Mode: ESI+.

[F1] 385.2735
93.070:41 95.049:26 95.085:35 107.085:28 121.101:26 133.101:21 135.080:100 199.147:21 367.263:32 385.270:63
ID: No confident match or formula. RT = 8.2 min

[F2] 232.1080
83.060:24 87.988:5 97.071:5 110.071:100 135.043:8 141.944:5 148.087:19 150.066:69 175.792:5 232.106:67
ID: No annotation. RT = 10.9 min

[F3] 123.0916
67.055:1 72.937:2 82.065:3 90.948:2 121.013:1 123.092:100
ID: Not annotated. RT = 11.8 min

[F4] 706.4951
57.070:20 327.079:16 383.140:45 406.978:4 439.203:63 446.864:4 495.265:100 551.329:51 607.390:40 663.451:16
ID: No annotation. RT = 10.6 min

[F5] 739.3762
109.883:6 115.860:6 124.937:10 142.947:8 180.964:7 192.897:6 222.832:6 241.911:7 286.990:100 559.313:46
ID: No annotation. RT = 8.2 min

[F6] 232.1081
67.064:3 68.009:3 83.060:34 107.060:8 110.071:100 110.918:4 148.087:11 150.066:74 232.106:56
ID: No confident match or formula. RT = 10.4 min

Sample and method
Source given for the study: environmental samples
Mass spectrometer: Q Exactive
Method: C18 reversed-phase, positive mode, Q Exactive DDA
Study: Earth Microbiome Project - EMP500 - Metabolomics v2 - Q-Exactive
